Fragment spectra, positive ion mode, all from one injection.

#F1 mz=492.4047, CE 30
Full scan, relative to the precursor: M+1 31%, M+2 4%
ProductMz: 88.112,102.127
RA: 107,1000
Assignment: Tentative composition C30H54NO4+. Elutes at 20.0 min.
Peak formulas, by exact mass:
88.112 C5H14N+
102.127 C6H16N+

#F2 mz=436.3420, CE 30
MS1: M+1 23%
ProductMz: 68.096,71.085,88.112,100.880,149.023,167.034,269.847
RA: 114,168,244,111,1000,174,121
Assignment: Composition C26H46NO4+; not identified further. Class: Benzene and substituted derivatives. Elutes at 19.9 min.
Peak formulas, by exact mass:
71.085 C5H11+
149.023 C8H5O3+
167.034 C8H7O4+

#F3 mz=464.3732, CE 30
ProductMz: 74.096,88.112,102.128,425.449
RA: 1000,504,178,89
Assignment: Composition C28H50NO4+; not identified further. Elutes at 19.9 min.
Peak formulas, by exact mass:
74.096 C4H12N+
88.112 C5H14N+
102.128 C6H16N+

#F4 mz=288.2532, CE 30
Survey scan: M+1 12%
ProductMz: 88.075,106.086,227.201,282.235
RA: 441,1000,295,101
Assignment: Lauryl diethanolamide, CCCCCCCCCCCC(=O)N(CCO)CCO or a close isomer (C16H33NO3, [M+H]+). Class: Fatty Acyls. Elutes at 19.9 min.
Chance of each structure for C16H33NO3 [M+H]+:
Lauryl diethanolamide, CCCCCCCCCCCC(=O)N(CCO)CCO: 0.16
other: 0.84
Peak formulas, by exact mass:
88.075 C4H10NO+
106.086 C4H12NO2+
227.201 C14H27O2+ (loss of C2H7NO)

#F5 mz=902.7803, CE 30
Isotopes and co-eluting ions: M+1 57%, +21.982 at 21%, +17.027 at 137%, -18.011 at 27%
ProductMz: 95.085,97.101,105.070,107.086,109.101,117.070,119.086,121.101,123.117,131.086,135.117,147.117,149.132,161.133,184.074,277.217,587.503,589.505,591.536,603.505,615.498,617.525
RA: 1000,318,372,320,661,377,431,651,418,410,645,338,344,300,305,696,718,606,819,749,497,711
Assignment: Precursor ion composition C56H104NO7+; no structure assigned. Elutes at 20.0 min.
Peak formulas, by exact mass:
95.085 C7H11+
97.101 C7H13+
105.070 C8H9+
107.086 C8H11+
109.101 C8H13+
117.070 C9H9+
119.086 C9H11+
121.101 C9H13+
123.117 C9H15+
131.086 C10H11+
135.117 C10H15+
147.117 C11H15+
149.132 C11H17+
161.133 C12H17+
184.074 C9H12O4+•
587.503 C38H67O4+
589.505 C37H67NO4+•
615.498 C39H67O5+

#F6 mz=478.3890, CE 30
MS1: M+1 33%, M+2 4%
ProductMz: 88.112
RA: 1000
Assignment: Composition C29H52NO4+; not identified further. Elutes at 19.9 min.
Peak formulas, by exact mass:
88.112 C5H14N+

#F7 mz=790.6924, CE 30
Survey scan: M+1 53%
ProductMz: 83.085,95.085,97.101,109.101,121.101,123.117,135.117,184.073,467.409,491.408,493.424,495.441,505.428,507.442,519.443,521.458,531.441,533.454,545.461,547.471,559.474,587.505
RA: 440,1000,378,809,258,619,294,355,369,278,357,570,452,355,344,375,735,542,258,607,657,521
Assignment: Formula only (level 4): ion C49H92NO6+; adduct uncertain. Elutes at 20.0 min.
Peak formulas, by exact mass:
83.085 C6H11+
95.085 C7H11+
97.101 C7H13+
109.101 C8H13+
121.101 C9H13+
123.117 C9H15+
135.117 C10H15+
184.073 C9H12O4+•
467.409 C29H55O4+
491.408 C31H55O4+
493.424 C31H57O4+
495.441 C31H59O4+
531.441 C34H59O4+
533.454 C34H61O4+
547.471 C35H63O4+

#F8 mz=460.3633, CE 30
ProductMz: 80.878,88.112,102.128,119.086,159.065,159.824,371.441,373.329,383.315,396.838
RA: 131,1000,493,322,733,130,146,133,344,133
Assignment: Composition C25H50NO6+; not identified further. Elutes at 19.9 min.
Peak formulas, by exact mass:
119.086 C9H11+
159.065 C7H11O4+
383.315 C23H43O4+ (loss of C2H7NO2)

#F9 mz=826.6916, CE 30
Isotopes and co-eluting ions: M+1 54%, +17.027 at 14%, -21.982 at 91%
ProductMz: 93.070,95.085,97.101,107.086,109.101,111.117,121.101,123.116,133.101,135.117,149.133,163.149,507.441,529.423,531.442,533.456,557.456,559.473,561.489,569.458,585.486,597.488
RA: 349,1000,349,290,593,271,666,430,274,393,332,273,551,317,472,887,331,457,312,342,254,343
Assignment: Composition C52H92NO6+; not identified further. Class: Glycerolipids. Elutes at 19.9 min.
Peak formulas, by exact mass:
93.070 C7H9+
95.085 C7H11+
97.101 C7H13+
107.086 C8H11+
109.101 C8H13+
111.117 C8H15+
121.101 C9H13+
123.116 C9H15+
133.101 C10H13+
135.117 C10H15+
149.133 C11H17+
163.149 C12H19+
507.441 C32H59O4+
529.423 C34H57O4+
533.456 C34H61O4+
557.456 C36H61O4+
559.473 C36H63O4+
561.489 C39H63NO+•
585.486 C38H65O4+
597.488 C39H65O4+

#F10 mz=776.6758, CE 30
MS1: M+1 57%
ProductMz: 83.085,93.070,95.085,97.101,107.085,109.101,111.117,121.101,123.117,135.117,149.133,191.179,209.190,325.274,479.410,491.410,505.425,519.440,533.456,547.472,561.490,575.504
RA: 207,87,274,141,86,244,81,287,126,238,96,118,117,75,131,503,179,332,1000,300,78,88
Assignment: [M+NH4]+ of TG 45:3, C48H86O6 (rule-based lipid annotation). Elutes at 19.9 min.
Peak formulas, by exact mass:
83.085 C6H11+
93.070 C7H9+
95.085 C7H11+
97.101 C7H13+
107.085 C8H11+
109.101 C8H13+
111.117 C8H15+
121.101 C9H13+
123.117 C9H15+
135.117 C10H15+
149.133 C11H17+
191.179 C14H23+
209.190 C14H25O+
325.274 C20H37O3+
479.410 C30H55O4+
491.410 C31H55O4+
505.425 C32H57O4+
519.440 C33H59O4+
533.456 C34H61O4+
547.472 C35H63O4+
575.504 C37H67O4+

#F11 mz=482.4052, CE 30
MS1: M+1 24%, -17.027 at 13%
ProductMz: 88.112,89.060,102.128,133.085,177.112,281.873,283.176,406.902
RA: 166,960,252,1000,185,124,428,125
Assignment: Composition C25H56NO7+; not identified further. Class: Organooxygen compounds. Elutes at 20.0 min.

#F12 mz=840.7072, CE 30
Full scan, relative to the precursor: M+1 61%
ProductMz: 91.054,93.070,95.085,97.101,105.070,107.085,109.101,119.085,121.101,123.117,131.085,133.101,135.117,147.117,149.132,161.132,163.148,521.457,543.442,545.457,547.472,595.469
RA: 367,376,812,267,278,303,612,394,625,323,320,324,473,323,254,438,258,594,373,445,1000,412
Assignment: Composition C53H94NO6+; not identified further. Class: Glycerolipids. Elutes at 19.9 min.
Peak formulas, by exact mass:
91.054 C7H7+
93.070 C7H9+
95.085 C7H11+
97.101 C7H13+
105.070 C8H9+
107.085 C8H11+
109.101 C8H13+
119.085 C9H11+
121.101 C9H13+
123.117 C9H15+
131.085 C10H11+
133.101 C10H13+
135.117 C10H15+
147.117 C11H15+
149.132 C11H17+
161.132 C12H17+
163.148 C12H19+
521.457 C33H61O4+
545.457 C35H61O4+
547.472 C35H63O4+
595.469 C39H63O4+

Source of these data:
Organism: Caenorhabditis elegans
Mass spectrometer: Thermo Orbitrap ID-X Tribrid
Study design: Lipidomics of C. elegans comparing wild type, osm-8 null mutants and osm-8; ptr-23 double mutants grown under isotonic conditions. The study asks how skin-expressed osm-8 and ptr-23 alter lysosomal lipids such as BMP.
Sample metadata: medium: NGM plates with OP50, 51 mM NaCl; genotype: wild type; method: positive mode lipidomics, C18; time: day 1 adult; material: whole worms (day 1 adults)
Data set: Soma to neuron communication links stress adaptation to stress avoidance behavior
